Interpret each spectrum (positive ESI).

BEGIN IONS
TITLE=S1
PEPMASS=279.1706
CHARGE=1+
86.0969 65 C5H12N+
87.1002 4
120.0810 100 C8H10N+
121.0843 10
132.1019 3
149.0233 18
166.0862 9 C9H12NO2+
233.1648 3
279.1709 9 precursor
END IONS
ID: [M+H]+ of C15H22N2O3. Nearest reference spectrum H-Leu-Phe-OH, N(C(=O)C(N)CC(C)C)C(Cc1ccccc1)C(=O)O; the fit is partial, so an isomer is as likely. The isomer H-Phe-Leu-OH (CC(C)CC(NC(=O)C(N)Cc1ccccc1)C(=O)O) fits about as well. RT 2.2 min.

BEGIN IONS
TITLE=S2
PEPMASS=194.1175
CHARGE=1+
89.0602 13
107.0494 4 C7H7O+ (C4H9NO lost)
109.9588 2
110.0716 1
113.9639 5
131.9743 3
133.0859 4
135.0440 48 C8H7O2+ (C3H9N lost)
136.0474 5
138.0661 13
141.9701 2
142.9782 1
149.9613 1
155.0809 1
170.9729 5
172.9523 1
172.9772 1
194.1174 100 precursor
END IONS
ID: The ion is C11H16NO2+. RT 2.1 min.

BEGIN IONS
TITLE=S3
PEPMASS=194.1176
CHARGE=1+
89.0602 12
107.0493 4 C7H7O+ (C4H9NO lost)
107.0857 1
109.9591 2
113.9639 8
131.9742 5
133.0862 3
135.0440 48 C8H7O2+ (C3H9N lost)
136.0474 4
138.0661 12
141.9701 2
142.9781 1
149.9613 1
155.0811 1
170.9728 4
172.9521 1
172.9771 2
194.1174 100 precursor
END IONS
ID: The ion is C11H16NO2+. RT 2.8 min.

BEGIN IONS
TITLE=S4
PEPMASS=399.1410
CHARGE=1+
101.0604 3 C5H9O2+
111.0449 3 C6H7O2+
129.0563 6
137.0597 14 C8H9O2+
147.0669 6
167.1083 2
175.0779 6
199.0754 2 C13H11O2+
201.0541 4 C12H9O3+
204.0756 52 C10H13NaO3+•
205.0837 7 C10H14NaO3+
222.1521 5
256.1581 8
296.2986 3
311.2981 3
369.1303 13 C19H22NaO6+ (CH2O lost)
381.1344 2
399.1401 100 precursor
END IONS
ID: The ion is C20H24NaO7+. RT 2.9 min.

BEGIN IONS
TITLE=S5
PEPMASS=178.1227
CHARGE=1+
88.0221 4
91.0547 12 C7H7+ (C4H9NO lost)
94.0666 3
98.9845 4
119.0493 45 C8H7O+ (C3H9N lost)
120.0457 2
120.0541 4
121.0663 3
133.0664 3
133.1028 2
136.0754 5 C8H10NO+ (C3H6 lost)
147.0439 9
155.9746 8
161.0595 6
162.0570 4
172.9539 3
174.9848 14
178.1225 100 precursor
END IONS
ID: The ion is C11H16NO+. RT 1.9 min.
Candidates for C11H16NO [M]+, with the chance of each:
  trimethyl(phenacyl)azanium, C[N+](C)(C)CC(=O)c1ccccc1 (0.15)
  [(E)-2-(4-hydroxyphenyl)ethenyl]-trimethylazanium, C[N+](C)(C)C=Cc1ccc(O)cc1 (0.05)
  trimethyl-(4-methylbenzoyl)azanium, Cc1ccc(C(=O)[N+](C)(C)C)cc1 (0.03)
  other (0.77)

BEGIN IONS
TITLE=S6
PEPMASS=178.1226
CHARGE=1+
88.0220 4
91.0547 13 C7H7+ (C4H9NO lost)
94.0656 2 C6H8N+ (C5H8O lost)
98.9849 3
105.0702 3 C8H9+ (C3H7NO lost)
119.0493 43 C8H7O+ (C3H9N lost)
120.0456 2
120.0541 4
121.0649 2 C8H9O+ (C3H7N lost)
133.0664 3
136.0757 5 C8H10NO+ (C3H6 lost)
147.0440 8
155.9748 8
161.0595 7
162.0571 3
172.9534 4
174.9848 13
178.1225 100 precursor
END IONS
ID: The ion is C11H16NO+. RT 2.2 min.
Candidates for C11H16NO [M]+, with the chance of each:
  trimethyl(phenacyl)azanium, C[N+](C)(C)CC(=O)c1ccccc1 (0.15)
  [(E)-2-(4-hydroxyphenyl)ethenyl]-trimethylazanium, C[N+](C)(C)C=Cc1ccc(O)cc1 (0.05)
  trimethyl-(4-methylbenzoyl)azanium, Cc1ccc(C(=O)[N+](C)(C)C)cc1 (0.03)
  other (0.77)

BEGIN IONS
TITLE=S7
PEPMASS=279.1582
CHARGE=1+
80.9491 2
84.9602 9
87.0455 5
107.0865 3
113.0611 8
119.0868 4
123.0813 3
135.0821 5
149.0232 100 C8H5O3+
150.0270 8
200.9188 8
217.1245 3
219.0611 8
228.9137 8
256.9118 9
257.0891 2
274.9214 2
279.1612 26 precursor
END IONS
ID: C16H23O4+; most likely C16H22O4 as [M+H]+. No structure assigned. Likely class: Benzene and substituted derivatives. RT 2.6 min.
Candidates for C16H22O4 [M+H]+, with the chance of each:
  Dibutyl phthalate, CCCCOC(=O)c1ccccc1C(=O)OCCCC (0.22)
  Octyl hydrogen phthalate, CCCCCCCCOC(=O)c1ccccc1C(=O)O (0.05)
  Diisobutyl phthalate, CC(C)COC(=O)c1ccccc1C(=O)OCC(C)C (0.05)
  2-O-butan-2-yl 1-O-butyl benzene-1,2-dicarboxylate, CCCCOC(=O)c1ccccc1C(=O)OC(C)CC (0.04)
  other (0.64)

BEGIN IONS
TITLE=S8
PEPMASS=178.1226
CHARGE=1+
88.0221 4
91.0547 13 C7H7+ (C4H9NO lost)
94.0666 3
98.9857 3
105.0704 3 C8H9+ (C3H7NO lost)
119.0493 43 C8H7O+ (C3H9N lost)
120.0454 2 C7H6NO+ (C4H10 lost)
120.0540 5
121.0665 2
133.0648 3 C9H9O+ (C2H7N lost)
136.0756 5 C8H10NO+ (C3H6 lost)
147.0439 8
155.9747 8
161.0596 7
162.0569 4
172.9532 4
174.9849 13
178.1225 100 precursor
END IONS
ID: The ion is C11H16NO+. RT 2.0 min.
Candidates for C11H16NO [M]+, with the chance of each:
  trimethyl(phenacyl)azanium, C[N+](C)(C)CC(=O)c1ccccc1 (0.15)
  [(E)-2-(4-hydroxyphenyl)ethenyl]-trimethylazanium, C[N+](C)(C)C=Cc1ccc(O)cc1 (0.05)
  trimethyl-(4-methylbenzoyl)azanium, Cc1ccc(C(=O)[N+](C)(C)C)cc1 (0.03)
  other (0.77)

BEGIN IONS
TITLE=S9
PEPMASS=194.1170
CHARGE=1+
89.0602 11
107.0494 3 C7H7O+ (C4H9NO lost)
109.9588 1
113.9639 4
131.9744 3
133.0861 3
135.0441 46 C8H7O2+ (C3H9N lost)
136.0475 4
138.0661 11
141.9703 3
142.9783 1
149.9613 1
155.0813 1
170.9731 5
172.9543 1
172.9777 1
190.9502 1
194.1173 100 precursor
END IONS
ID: The ion is C11H16NO2+. RT 2.2 min.

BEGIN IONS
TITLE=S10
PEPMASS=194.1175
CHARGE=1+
89.0602 13
93.0701 2
107.0495 3 C7H7O+ (C4H9NO lost)
107.0860 2
109.9590 2
113.9639 6
131.9744 3
133.0860 3
135.0441 48 C8H7O2+ (C3H9N lost)
136.0474 5
138.0661 14
141.9701 3
142.9780 1
149.9615 1
155.0816 1
170.9728 5
172.9773 1
194.1174 100 precursor
END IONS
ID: The ion is C11H16NO2+. RT 2.9 min.

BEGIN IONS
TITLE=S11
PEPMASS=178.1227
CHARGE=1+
88.0220 4
91.0547 13 C7H7+ (C4H9NO lost)
98.9845 4
105.0702 2 C8H9+ (C3H7NO lost)
119.0493 48 C8H7O+ (C3H9N lost)
120.0454 2 C7H6NO+ (C4H10 lost)
120.0541 5
121.0664 2
128.9525 2
133.0650 3 C9H9O+ (C2H7N lost)
136.0758 5 C8H10NO+ (C3H6 lost)
147.0441 11
155.9770 8
161.0618 7
162.0571 4
172.9532 4
174.9848 12
178.1225 100 precursor
END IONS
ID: The ion is C11H16NO+. RT 2.1 min.
Candidates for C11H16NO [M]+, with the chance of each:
  trimethyl(phenacyl)azanium, C[N+](C)(C)CC(=O)c1ccccc1 (0.15)
  [(E)-2-(4-hydroxyphenyl)ethenyl]-trimethylazanium, C[N+](C)(C)C=Cc1ccc(O)cc1 (0.05)
  trimethyl-(4-methylbenzoyl)azanium, Cc1ccc(C(=O)[N+](C)(C)C)cc1 (0.03)
  other (0.77)

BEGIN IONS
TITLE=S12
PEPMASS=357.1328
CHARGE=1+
86.0969 4
137.0597 100 C8H9O2+
138.0630 9
143.0494 4
151.0390 20 C8H7O3+
152.0424 2
175.0752 3
185.1651 2
203.0701 4 C12H11O3+
205.0858 4 C12H13O3+
327.1221 13 C19H19O5+ (CH2O lost)
328.1252 4
357.1324 28 precursor
END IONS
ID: The ion is C20H21O6+. RT 2.9 min.
Candidates, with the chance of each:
  Pluviatilol, COc1cc(C2OCC3C(c4ccc5c(c4)OCO5)OCC23)ccc1O as [M+H]+ (0.30)
  6-hydroxypinoresinol, COc1cc(C2OCC3C2COC3(O)c2ccc(O)c(OC)c2)ccc1O as [M+H-H2O]+ (0.22)
  4alpha-hydroxypinoresinol, COc1cc(C2OC(O)C3C(c4ccc(O)c(OC)c4)OCC23)ccc1O as [M+H-H2O]+ (0.08)
  COc1cc(C2OCC3(OC3c3ccc(O)c(OC)c3)C2CO)ccc1O as [M+H-H2O]+ (0.05)
  other (0.35)

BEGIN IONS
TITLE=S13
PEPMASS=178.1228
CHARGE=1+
88.0230 3
91.0546 14 C7H7+ (C4H9NO lost)
97.9928 2
98.9854 2
119.0493 48 C8H7O+ (C3H9N lost)
119.0872 2
120.0540 5
121.0651 3 C8H9O+ (C3H7N lost)
133.0647 3 C9H9O+ (C2H7N lost)
133.1028 2
136.0757 4 C8H10NO+ (C3H6 lost)
147.0439 13
155.9747 9
161.0596 6
162.0567 2
172.9524 4
174.9848 7
178.1224 100 precursor
END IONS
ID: The ion is C11H16NO+. RT 2.9 min.

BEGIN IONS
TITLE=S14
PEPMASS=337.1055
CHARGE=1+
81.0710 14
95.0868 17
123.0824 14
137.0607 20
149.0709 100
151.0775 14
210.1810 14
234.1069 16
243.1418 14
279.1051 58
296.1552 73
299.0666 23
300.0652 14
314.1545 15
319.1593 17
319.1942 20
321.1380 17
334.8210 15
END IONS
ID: No annotation. RT 2.6 min.

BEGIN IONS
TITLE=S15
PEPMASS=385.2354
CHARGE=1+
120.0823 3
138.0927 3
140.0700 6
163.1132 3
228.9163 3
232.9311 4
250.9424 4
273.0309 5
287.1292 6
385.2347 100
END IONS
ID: Not annotated. RT 2.3 min.

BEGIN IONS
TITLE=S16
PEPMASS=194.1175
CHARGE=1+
89.0602 14
107.0496 3 C7H7O+ (C4H9NO lost)
107.0702 1
109.9590 1
113.9638 4
120.0808 2 C8H10N+ (C3H6O2 lost)
131.9742 2
133.0860 4
135.0440 48 C8H7O2+ (C3H9N lost)
136.0473 5
138.0661 13
141.9702 3
142.9782 2
149.9611 1
170.9729 5
172.9546 2
172.9773 1
194.1174 100 precursor
END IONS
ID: The ion is C11H16NO2+. RT 2.0 min.

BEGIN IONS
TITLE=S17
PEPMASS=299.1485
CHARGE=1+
83.0497 21 C5H7O+
85.0289 19 C4H5O2+
87.0454 10
89.0603 13 C4H9O2+
99.0445 11 C5H7O2+
103.0404 9
107.0870 42
108.0903 6
111.0444 25 C6H7O2+
119.0873 7
129.0547 43 C6H9O3+
133.0874 8
135.0804 100 C9H11O+
136.0840 10
147.0650 23 C6H11O4+
165.0759 15 C6H13O5+
283.1795 7
285.0331 6
END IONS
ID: C15H23O6+; most likely C15H22O6 as [M+H]+. No structure assigned. RT 2.7 min.
Candidates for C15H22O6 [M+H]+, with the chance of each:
  Cc1ccc(C2OCC(O)C(C(O)C(O)CO)O2)cc1C (0.17)
  Cc1ccc(C2OC(CO)C(O)C(C(O)CO)O2)cc1C (0.08)
  Cc1ccc(C2OCC(O)C(C(O)C(O)CO)O2)c(C)c1 (0.06)
  other (0.69)

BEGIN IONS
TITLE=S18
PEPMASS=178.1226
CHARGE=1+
88.0221 3
91.0546 13 C7H7+ (C4H9NO lost)
98.9846 2
105.0703 4 C8H9+ (C3H7NO lost)
107.0858 3 C8H11+ (C3H5NO lost)
119.0493 46 C8H7O+ (C3H9N lost)
120.0541 5
133.0646 5 C9H9O+ (C2H7N lost)
135.0805 3 C9H11O+ (C2H5N lost)
136.0772 4
147.0439 20
155.9747 8
161.0595 11
162.0570 3
172.9535 3
174.9874 10
175.0276 9
178.1224 100 precursor
END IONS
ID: The ion is C11H16NO+. RT 2.7 min.

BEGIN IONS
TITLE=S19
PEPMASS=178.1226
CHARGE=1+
88.0222 4
91.0547 12 C7H7+ (C4H9NO lost)
98.9847 3
105.0703 3 C8H9+ (C3H7NO lost)
119.0493 43 C8H7O+ (C3H9N lost)
120.0455 2 C7H6NO+ (C4H10 lost)
120.0540 4
121.0650 2 C8H9O+ (C3H7N lost)
133.0665 3
133.1015 3 C10H13+ (CH3NO lost)
136.0756 5 C8H10NO+ (C3H6 lost)
147.0440 8
155.9746 9
161.0597 6
162.0571 4
172.9535 4
174.9848 10
178.1225 100 precursor
END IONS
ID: The ion is C11H16NO+. RT 2.3 min.
Candidates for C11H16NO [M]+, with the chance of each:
  trimethyl(phenacyl)azanium, C[N+](C)(C)CC(=O)c1ccccc1 (0.15)
  [(E)-2-(4-hydroxyphenyl)ethenyl]-trimethylazanium, C[N+](C)(C)C=Cc1ccc(O)cc1 (0.05)
  trimethyl-(4-methylbenzoyl)azanium, Cc1ccc(C(=O)[N+](C)(C)C)cc1 (0.03)
  other (0.77)

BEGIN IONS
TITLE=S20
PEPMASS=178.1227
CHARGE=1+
88.0229 3
91.0547 13 C7H7+ (C4H9NO lost)
107.0859 3 C8H11+ (C3H5NO lost)
119.0493 43 C8H7O+ (C3H9N lost)
120.0541 5
121.0651 3 C8H9O+ (C3H7N lost)
128.9525 2
133.0647 3 C9H9O+ (C2H7N lost)
133.1029 2
135.0804 5 C9H11O+ (C2H5N lost)
136.0756 4 C8H10NO+ (C3H6 lost)
147.0440 8
155.9747 8
161.0598 6
162.0571 3
172.9532 3
174.9849 10
178.1225 100 precursor
END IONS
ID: The ion is C11H16NO+. RT 2.6 min.

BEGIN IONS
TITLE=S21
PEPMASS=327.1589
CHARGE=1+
103.0546 5 C8H7+
121.0649 6 C8H9O+
131.0492 14 C9H7O+
133.0648 42 C9H9O+
134.0681 4
135.0804 9 C9H11O+
137.0597 100 C8H9O2+
138.0630 10
145.0648 7 C10H9O+
151.0753 15 C9H11O2+
151.0867 5
163.0752 75 C10H11O2+
164.0787 9
175.0753 3
263.1064 6 C18H15O2+ (C2H8O2 lost)
295.1326 15 C19H19O3+ (CH4O lost)
296.1360 4
327.1583 12 precursor
END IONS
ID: The ion is C20H23O4+. RT 2.9 min.
Candidates, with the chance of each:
  Secoisolariciresinol, COc1cc(CC(CO)C(CO)Cc2ccc(O)c(OC)c2)ccc1O as [M+H-2H2O]+ (0.30)
  COc1ccc2c(c1)CC(C1COc3ccc(OC)cc3C1)CO2 as [M+H]+ (0.03)
  other (0.67)

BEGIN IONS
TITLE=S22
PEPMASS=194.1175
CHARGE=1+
89.0602 12
93.0705 1
107.0493 3 C7H7O+ (C4H9NO lost)
107.0857 1
109.9588 2
110.0717 1
113.9639 5
131.9743 3
133.0860 3
135.0440 48 C8H7O2+ (C3H9N lost)
135.0798 1
136.0475 4
138.0661 13
141.9702 2
149.9610 1
170.9731 5
172.9543 1
194.1172 100 precursor
END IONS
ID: The ion is C11H16NO2+. RT 2.4 min.

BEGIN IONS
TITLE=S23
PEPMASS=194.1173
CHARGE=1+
89.0601 13
93.0705 1
107.0495 3 C7H7O+ (C4H9NO lost)
109.9588 2
113.9639 6
131.9743 3
133.0859 3
135.0440 47 C8H7O2+ (C3H9N lost)
136.0473 5
138.0660 12
141.9701 3
142.9787 1
149.9611 1
155.0808 1
170.9727 4
172.9545 1
172.9772 1
194.1173 100 precursor
END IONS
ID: The ion is C11H16NO2+. RT 2.3 min.

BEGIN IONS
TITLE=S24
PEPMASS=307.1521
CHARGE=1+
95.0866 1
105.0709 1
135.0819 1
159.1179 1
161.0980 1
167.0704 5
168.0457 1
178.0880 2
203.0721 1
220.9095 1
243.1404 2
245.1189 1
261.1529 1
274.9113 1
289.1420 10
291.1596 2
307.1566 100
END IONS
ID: No annotation. RT 2.5 min.

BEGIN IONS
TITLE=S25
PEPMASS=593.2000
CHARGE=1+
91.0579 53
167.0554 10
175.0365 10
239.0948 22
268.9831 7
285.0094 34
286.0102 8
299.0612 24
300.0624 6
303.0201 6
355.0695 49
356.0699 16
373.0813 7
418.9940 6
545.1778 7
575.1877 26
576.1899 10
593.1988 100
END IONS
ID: No confident match or formula. RT 2.9 min.

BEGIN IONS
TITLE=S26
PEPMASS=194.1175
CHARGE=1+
89.0602 11
107.0494 4 C7H7O+ (C4H9NO lost)
107.0859 1
109.9590 2
113.9639 5
131.9740 2
133.0860 3
135.0441 50 C8H7O2+ (C3H9N lost)
136.0473 5
138.0661 12
141.9702 3
142.9775 1
149.0595 1
149.9618 1
170.9731 4
172.9543 1
172.9769 1
194.1174 100 precursor
END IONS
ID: The ion is C11H16NO2+. RT 2.7 min.

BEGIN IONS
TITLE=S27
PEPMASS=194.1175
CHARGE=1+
89.0602 12
93.0703 2
107.0494 4 C7H7O+ (C4H9NO lost)
107.0858 1
109.9589 2
113.9639 7
131.9743 4
133.0860 3
135.0441 49 C8H7O2+ (C3H9N lost)
135.0800 1
136.0474 5
138.0662 13
141.9700 3
142.9777 2
149.0955 1
170.9729 5
172.9775 2
194.1174 100 precursor
END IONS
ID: The ion is C11H16NO2+. RT 2.6 min.

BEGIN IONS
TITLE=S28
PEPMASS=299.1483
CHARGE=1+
83.0496 23 C5H7O+
85.0289 23 C4H5O2+
87.0455 9
89.0603 11 C4H9O2+
99.0445 9 C5H7O2+
103.0404 7
107.0858 47 C8H11+
108.0904 5
111.0444 29 C6H7O2+
119.0857 9 C9H11+
129.0546 48 C6H9O3+
133.0875 7
135.0804 100 C9H11O+
136.0839 14
137.0614 5
147.0651 26 C6H11O4+
165.0759 17 C6H13O5+
283.1798 7
END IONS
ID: C15H23O6+; most likely C15H22O6 as [M+H]+. No structure assigned. RT 2.8 min.
Candidates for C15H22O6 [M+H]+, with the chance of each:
  Cc1ccc(C2OCC(O)C(C(O)C(O)CO)O2)cc1C (0.17)
  Cc1ccc(C2OC(CO)C(O)C(C(O)CO)O2)cc1C (0.08)
  Cc1ccc(C2OCC(O)C(C(O)C(O)CO)O2)c(C)c1 (0.06)
  other (0.69)

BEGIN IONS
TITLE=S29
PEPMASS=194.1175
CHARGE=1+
89.0602 14
93.0703 1
107.0494 3 C7H7O+ (C4H9NO lost)
109.9591 2
113.9639 7
131.9743 3
133.0861 4
135.0441 47 C8H7O2+ (C3H9N lost)
136.0474 5
138.0661 13
141.9702 3
142.9780 1
149.0597 1
149.9615 1
170.9730 5
172.9772 1
177.0541 2
194.1172 100 precursor
END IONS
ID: The ion is C11H16NO2+. RT 2.5 min.

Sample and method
Organism listed for the study: Homo sapiens
MS platform: Q Exactive
Preparation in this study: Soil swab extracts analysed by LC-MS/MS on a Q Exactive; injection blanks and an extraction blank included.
Run details: time: 2 days since placement; setting: pine forest; material: soil beneath corpse left hip; treatment: corpse decomposition; health: pre rupture
Study: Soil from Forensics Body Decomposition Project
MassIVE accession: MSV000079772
